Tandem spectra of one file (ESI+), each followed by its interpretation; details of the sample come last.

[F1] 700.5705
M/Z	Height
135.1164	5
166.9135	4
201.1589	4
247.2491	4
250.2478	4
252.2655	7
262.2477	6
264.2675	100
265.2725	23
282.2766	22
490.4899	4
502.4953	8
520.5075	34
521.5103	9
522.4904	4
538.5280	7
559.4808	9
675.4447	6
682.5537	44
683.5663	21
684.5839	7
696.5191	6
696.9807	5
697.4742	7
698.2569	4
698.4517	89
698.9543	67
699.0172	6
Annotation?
Level 3: HexCer 18:1;O2/16:0 | C40H77NO8 | [M+H]+. Double-bond positions are not determined. Observed at 12.0 min.
Peaks: 520.5075 C34H66NO2+; 502.4953 C34H64NO+; 264.2675 C18H34N+; 135.1164 C10H15+

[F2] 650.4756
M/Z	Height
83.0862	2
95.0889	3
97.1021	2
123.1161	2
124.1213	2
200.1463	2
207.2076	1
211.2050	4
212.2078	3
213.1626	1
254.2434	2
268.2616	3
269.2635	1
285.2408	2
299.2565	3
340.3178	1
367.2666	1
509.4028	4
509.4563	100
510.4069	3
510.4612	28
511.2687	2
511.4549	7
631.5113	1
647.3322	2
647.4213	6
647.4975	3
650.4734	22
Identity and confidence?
Level 3: PE 29:0 | C34H68NO8P | [M+H]+. Sum composition; the individual chains are not resolved. Observed at 12.2 min.
Peaks: 650.4734 C34H69NO8P+ precursor; 509.4563 C32H61O4+; 211.2050 C14H27O+

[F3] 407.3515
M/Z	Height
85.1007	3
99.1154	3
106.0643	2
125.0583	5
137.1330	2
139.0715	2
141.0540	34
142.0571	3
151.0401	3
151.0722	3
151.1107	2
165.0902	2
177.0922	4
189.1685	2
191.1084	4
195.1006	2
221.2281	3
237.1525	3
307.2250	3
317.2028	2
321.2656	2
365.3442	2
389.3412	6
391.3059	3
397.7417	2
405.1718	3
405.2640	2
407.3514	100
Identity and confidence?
Ion formula C26H47O3+; adduct and structure open. Observed at 12.3 min.
Peaks: 407.3514 C26H47O3+ precursor; 389.3412 C26H45O2+; 307.2250 C19H31O3+; 195.1006 C11H15O3+; 165.0902 C10H13O2+; 151.1107 C10H15O+; 141.0540 C7H9O3+; 137.1330 C10H17+; 85.1007 C6H13+

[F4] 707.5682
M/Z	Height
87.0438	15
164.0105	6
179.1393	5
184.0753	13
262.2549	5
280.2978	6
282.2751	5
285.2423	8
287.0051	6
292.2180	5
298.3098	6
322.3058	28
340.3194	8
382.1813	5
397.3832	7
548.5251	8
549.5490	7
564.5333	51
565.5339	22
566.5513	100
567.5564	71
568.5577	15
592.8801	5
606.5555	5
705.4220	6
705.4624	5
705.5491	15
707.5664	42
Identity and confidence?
Ion formula C38H80N2O7P+; adduct and structure open. Likely class: Organic phosphoric acids and derivatives. Observed at 12.3 min.
Peaks: 707.5664 C38H80N2O7P+ precursor; 606.5555 C35H77NO4P+; 564.5333 C36H70NO3+; 340.3194 C21H42NO2+; 298.3098 C19H40NO+; 285.2423 C17H33O3+; 184.0753 C12H10NO+; 179.1393 C7H19N2O3+; 164.0105 C4H7NO4P+; 87.0438 C4H7O2+

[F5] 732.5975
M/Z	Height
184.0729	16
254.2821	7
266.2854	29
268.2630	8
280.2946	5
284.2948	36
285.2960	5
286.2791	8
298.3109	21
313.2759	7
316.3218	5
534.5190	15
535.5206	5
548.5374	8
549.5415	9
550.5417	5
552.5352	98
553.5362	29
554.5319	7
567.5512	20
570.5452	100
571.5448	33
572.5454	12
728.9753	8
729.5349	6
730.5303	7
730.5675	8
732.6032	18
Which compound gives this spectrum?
C41H82NO9+; most likely C41H81NO9 as [M+H]+. No structure assigned. Likely class: Sphingolipids. Observed at 12.4 min.
Peaks: 732.6032 C41H82NO9+ precursor; 571.5448 C39H71O2+; 570.5452 C35H72NO4+; 552.5352 C35H70NO3+; 548.5374 C36H70NO2+; 284.2948 C18H38NO+; 268.2630 C17H34NO+; 184.0729 C9H12O4+•

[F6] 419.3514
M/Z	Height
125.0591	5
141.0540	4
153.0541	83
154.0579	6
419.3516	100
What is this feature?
C27H47O3+; most likely C27H46O3 as [M+H]+. No structure assigned. Observed at 12.5 min.
Peaks: 419.3516 C27H47O3+ precursor; 153.0541 C8H9O3+; 141.0540 C7H9O3+; 125.0591 C7H9O2+
Chance of each structure for C27H46O3 [M+H]+: 0.08 CCCCCCCCCCCCCCCCCCCCC1=CC(=O)C=C(OC)C1=O (in silico); 0.04 COc1c(O)cc(O)cc1CCC(C)CCCC(C)CCCC(C)CCC=C(C)C; 0.88 something else

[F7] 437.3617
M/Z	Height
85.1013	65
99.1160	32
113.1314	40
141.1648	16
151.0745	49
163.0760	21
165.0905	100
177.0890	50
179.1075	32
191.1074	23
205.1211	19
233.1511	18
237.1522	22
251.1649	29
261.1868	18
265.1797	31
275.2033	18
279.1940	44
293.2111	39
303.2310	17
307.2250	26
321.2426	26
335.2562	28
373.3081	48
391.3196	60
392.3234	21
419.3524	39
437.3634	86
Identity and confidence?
Tentative composition C27H49O4+. Observed at 12.7 min.
Peaks: 437.3634 C27H49O4+ precursor; 391.3196 C25H43O3+; 373.3081 C25H41O2+; 335.2562 C21H35O3+; 321.2426 C20H33O3+; 307.2250 C19H31O3+; 293.2111 C18H29O3+; 279.1940 C17H27O3+; 265.1797 C16H25O3+; 205.1211 C13H17O2+; 165.0905 C10H13O2+; 151.0745 C9H11O2+; 113.1314 C8H17+; 99.1160 C7H15+; 85.1013 C6H13+

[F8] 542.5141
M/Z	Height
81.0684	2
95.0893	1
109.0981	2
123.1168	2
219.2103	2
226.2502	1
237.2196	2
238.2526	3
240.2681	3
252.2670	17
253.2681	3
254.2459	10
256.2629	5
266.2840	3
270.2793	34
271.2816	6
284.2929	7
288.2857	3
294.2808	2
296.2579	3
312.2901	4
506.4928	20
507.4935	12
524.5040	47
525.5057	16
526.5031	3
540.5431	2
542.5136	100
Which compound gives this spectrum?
C33H68NO4+; most likely C33H67NO4 as [M+H]+. No structure assigned. Observed at 12.7 min.
Peaks: 542.5136 C33H68NO4+ precursor; 524.5040 C33H66NO3+; 506.4928 C33H64NO2+; 296.2579 C18H34NO2+; 270.2793 C17H36NO+; 266.2840 C18H36N+; 256.2629 C16H34NO+; 252.2670 C17H34N+; 240.2681 C16H34N+; 238.2526 C16H32N+; 219.2103 C16H27+; 123.1168 C9H15+

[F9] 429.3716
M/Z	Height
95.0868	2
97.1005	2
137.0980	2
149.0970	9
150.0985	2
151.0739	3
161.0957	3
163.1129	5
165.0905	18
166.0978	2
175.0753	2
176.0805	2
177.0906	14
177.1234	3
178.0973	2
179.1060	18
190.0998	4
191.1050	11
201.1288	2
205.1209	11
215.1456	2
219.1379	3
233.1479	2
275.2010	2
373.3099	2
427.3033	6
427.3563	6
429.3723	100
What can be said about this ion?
Ion formula C29H49O2+; adduct and structure open. Observed at 12.7 min.
Peaks: 429.3723 C29H49O2+ precursor; 373.3099 C25H41O2+; 219.1379 C14H19O2+; 205.1209 C13H17O2+; 179.1060 C11H15O2+; 178.0973 C11H14O2+•; 177.0906 C11H13O2+; 175.0753 C11H11O2+; 166.0978 C10H14O2+•; 165.0905 C10H13O2+; 161.0957 C11H13O+; 151.0739 C9H11O2+; 97.1005 C7H13+

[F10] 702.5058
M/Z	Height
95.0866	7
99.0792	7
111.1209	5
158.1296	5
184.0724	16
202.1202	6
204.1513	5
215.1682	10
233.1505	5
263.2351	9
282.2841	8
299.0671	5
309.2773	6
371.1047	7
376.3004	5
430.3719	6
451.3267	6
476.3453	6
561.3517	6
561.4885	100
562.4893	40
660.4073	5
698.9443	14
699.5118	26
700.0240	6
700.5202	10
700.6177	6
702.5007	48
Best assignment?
Ion formula C38H73NO8P+; adduct and structure open. Likely class: Glycerophospholipids. Observed at 12.8 min.
Peaks: 702.5007 C38H73NO8P+ precursor; 561.3517 C29H54O8P+; 309.2773 C20H37O2+; 299.0671 C13H16O6P+; 184.0724 C5H15NO4P+

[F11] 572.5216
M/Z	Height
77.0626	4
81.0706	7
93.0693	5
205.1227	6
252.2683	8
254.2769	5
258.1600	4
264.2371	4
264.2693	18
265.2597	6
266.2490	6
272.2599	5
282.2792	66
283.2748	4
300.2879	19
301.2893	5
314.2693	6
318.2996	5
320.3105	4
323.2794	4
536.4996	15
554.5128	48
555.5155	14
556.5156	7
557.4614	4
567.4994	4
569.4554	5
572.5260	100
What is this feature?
C34H70NO5+; most likely C34H69NO5 as [M+H]+. No structure assigned. Observed at 12.8 min.
Peaks: 572.5260 C34H70NO5+ precursor; 554.5128 C34H68NO4+; 318.2996 C18H40NO3+; 314.2693 C18H36NO3+; 300.2879 C18H38NO2+; 282.2792 C18H36NO+; 252.2683 C17H34N+; 205.1227 C13H17O2+; 93.0693 C7H9+; 81.0706 C6H9+

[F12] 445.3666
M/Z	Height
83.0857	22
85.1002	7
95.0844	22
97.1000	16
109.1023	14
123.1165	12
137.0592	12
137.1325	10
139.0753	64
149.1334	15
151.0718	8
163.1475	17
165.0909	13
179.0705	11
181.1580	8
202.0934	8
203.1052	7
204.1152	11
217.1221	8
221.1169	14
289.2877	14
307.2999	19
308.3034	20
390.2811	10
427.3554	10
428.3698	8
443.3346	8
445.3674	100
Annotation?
Ion formula C29H49O3+; adduct and structure open. Observed at 12.9 min.
Peaks: 445.3674 C29H49O3+ precursor; 427.3554 C29H47O2+; 289.2877 C21H37+; 221.1169 C13H17O3+; 217.1221 C14H17O2+; 203.1052 C13H15O2+; 181.1580 C12H21O+; 179.0705 C10H11O3+; 165.0909 C10H13O2+; 163.1475 C12H19+; 139.0753 C8H11O2+; 137.1325 C10H17+; 137.0592 C8H9O2+; 123.1165 C9H15+; 97.1000 C7H13+; 95.0844 C7H11+; 85.1002 C6H13+; 83.0857 C6H11+

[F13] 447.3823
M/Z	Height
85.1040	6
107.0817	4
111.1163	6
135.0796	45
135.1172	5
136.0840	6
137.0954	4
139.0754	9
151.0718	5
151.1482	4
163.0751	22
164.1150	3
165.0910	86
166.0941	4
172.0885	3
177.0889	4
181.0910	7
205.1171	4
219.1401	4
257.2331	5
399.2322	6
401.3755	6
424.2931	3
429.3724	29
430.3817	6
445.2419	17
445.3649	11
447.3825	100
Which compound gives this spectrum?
C29H51O3+; most likely C29H50O3 as [M+H]+. No structure assigned. Likely class: Prenol lipids. Observed at 13.3 min.
Peaks: 447.3825 C29H51O3+ precursor; 429.3724 C29H49O2+; 401.3755 C28H49O+; 165.0910 C10H13O2+; 163.0751 C10H11O2+; 151.1482 C11H19+; 139.0754 C8H11O2+; 137.0954 C9H13O+; 135.1172 C10H15+; 135.0796 C9H11O+; 111.1163 C8H15+
Chance of each structure for C29H50O3 [M+H]+: 0.49 Tocopherylquinone, CC1=C(C)C(=O)C(CCC(C)(O)CCCC(C)CCCC(C)CCCC(C)C)=C(C)C1=O; 0.08 CC1=C(C)C2(O)OC(C)(CCCC(C)CCCC(C)CCCC(C)C)CCC2=C(C)C1=O; 0.07 Cc1c(O)c(C)c2c(c1CO)OC(C)(CCCC(C)CCCC(C)CCCC(C)C)CC2; 0.04 CC1=C(C)C(=O)C2(CCC(C)CCCC(C)CCCC(C)CCCC(C)C)OC2(C)C1=O; 0.03 CC1=C(C)C2=C(CCC(C)(CCCC(C)CCCC(C)CCCC(C)C)O2)C(C)(O)C1=O; 0.29 something else

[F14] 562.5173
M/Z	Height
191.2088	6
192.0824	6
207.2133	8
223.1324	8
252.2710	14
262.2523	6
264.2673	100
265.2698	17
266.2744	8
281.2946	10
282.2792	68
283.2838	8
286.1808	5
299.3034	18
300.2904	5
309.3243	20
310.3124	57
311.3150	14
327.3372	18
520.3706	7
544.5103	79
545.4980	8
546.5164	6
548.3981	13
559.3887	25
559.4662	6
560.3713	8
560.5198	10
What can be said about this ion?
Level 3: Cer 18:1;O2/18:2 | C36H67NO3 | [M+H]+. Double-bond positions are not determined. Observed at 13.4 min.
Peaks: 282.2792 C18H36NO+; 264.2673 C18H34N+; 262.2523 C18H32N+; 223.1324 C13H19O3+

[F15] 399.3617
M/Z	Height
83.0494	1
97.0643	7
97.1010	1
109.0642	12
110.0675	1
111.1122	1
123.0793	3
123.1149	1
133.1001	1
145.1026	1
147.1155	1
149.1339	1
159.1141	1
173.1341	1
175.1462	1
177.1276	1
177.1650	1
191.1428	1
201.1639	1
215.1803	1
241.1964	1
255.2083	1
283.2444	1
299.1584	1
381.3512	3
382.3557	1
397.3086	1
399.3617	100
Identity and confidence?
C28H47O+; most likely C28H46O as [M+H]+. No structure assigned. Likely class: Steroids and steroid derivatives. Observed at 13.4 min.
Peaks: 399.3617 C28H47O+ precursor; 381.3512 C28H45+; 201.1639 C15H21+; 191.1428 C13H19O+; 177.1276 C12H17O+; 147.1155 C11H15+; 133.1001 C10H13+; 123.0793 C8H11O+; 109.0642 C7H9O+; 97.1010 C7H13+; 97.0643 C6H9O+; 83.0494 C5H7O+
Chance of each structure for C28H46O [M+H]+: 0.48 campest-4-en-3-one, CC(C)C(C)CCC(C)C1CCC2C3CCC4=CC(=O)CCC4(C)C3CCC12C; 0.10 CCC(C)CCCC(C)C1CCC2C3CCC4=CC(=O)CCC4(C)C3CCC12C; 0.04 CCC(CCCC1CCC2C3CCC4=CC(=O)CCC4(C)C3CCC12C)C(C)C; 0.04 CC(C)CCCC(C)C1CCC2C3C(C)CC4=CC(=O)CCC4(C)C3CCC12C; 0.04 CC(C)CCCC(C)C1CCC2C3CC(C)C4=CC(=O)CCC4(C)C3CCC12C; 0.30 something else

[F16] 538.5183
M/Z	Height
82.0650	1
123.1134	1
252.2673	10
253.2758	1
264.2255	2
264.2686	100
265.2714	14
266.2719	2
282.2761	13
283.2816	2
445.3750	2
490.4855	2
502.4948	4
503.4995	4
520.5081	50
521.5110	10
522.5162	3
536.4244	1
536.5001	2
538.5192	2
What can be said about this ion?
C34H67NO3, seen as [M+H]+: Cer 18:1;O2/16:0. Double-bond positions are not determined. (ceramide). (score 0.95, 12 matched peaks). Observed at 13.8 min.
Peaks: 538.5192 C34H68NO3+ precursor; 520.5081 C34H66NO2+; 264.2686 C18H34N+; 252.2673 C17H34N+

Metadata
Organism: Mus musculus
Acquired on: maXis
Study: CalTech murine model autism study
Tags: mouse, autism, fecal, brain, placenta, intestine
